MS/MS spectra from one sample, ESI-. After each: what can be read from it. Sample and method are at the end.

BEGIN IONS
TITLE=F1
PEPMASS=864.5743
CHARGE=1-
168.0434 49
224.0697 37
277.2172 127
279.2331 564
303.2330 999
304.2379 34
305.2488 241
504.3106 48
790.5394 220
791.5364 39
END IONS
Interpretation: Lipid: PC 18:2_20:4 (C46H80NO8P, [M+CH3COO]-). RT 8.9 min. Collision energy 30.
Peaks:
790.5394 C45H77NO8P-
504.3106 C25H47NO7P-
305.2488 C20H33O2-
303.2330 C20H31O2-
279.2331 C18H31O2-
277.2172 C18H29O2-
168.0434 C4H11NO4P-

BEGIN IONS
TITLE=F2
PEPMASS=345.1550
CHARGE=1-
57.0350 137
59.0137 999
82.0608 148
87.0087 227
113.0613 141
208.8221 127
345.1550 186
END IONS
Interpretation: Ion formula C16H25O8-; adduct and structure open. Estimated probability 0.97. RT 8.9 min. Collision energy 30.
Peaks:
345.1550 C16H25O8- (precursor)
113.0613 C6H9O2-
87.0087 C3H3O3-
59.0137 C2H3O2-
57.0350 C3H5O-

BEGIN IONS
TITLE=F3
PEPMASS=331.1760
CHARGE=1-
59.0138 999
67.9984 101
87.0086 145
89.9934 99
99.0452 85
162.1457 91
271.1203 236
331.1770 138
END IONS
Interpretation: Ion formula C16H27O7-; adduct and structure open. Estimated probability 0.98. RT 8.9 min. Collision energy 30.
Peaks:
331.1770 C16H27O7- (precursor)
99.0452 C5H7O2-
87.0086 C3H3O3-
59.0138 C2H3O2-

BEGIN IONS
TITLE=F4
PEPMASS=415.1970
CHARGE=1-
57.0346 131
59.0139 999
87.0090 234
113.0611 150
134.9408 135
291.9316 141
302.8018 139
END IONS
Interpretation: Ion formula C20H31O9-; adduct and structure open. Estimated probability 0.98. RT 8.9 min. Collision energy 30.
Peaks:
113.0611 C6H9O2-
87.0090 C3H3O3-
59.0139 C2H3O2-
57.0346 C3H5O-

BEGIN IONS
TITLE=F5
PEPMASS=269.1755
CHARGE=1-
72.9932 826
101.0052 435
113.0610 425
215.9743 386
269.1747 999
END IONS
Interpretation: Ion formula C15H25O4-; adduct and structure open. Estimated probability 0.95. RT 8.9 min. Collision energy 30.
Peaks:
269.1747 C15H25O4- (precursor)
113.0610 C6H9O2-
72.9932 C2HO3-

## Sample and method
Instrument: Thermo Orbitrap ID-X Tribrid
Method: negative mode lipidomics, C18
Run type: pooled QC
Sample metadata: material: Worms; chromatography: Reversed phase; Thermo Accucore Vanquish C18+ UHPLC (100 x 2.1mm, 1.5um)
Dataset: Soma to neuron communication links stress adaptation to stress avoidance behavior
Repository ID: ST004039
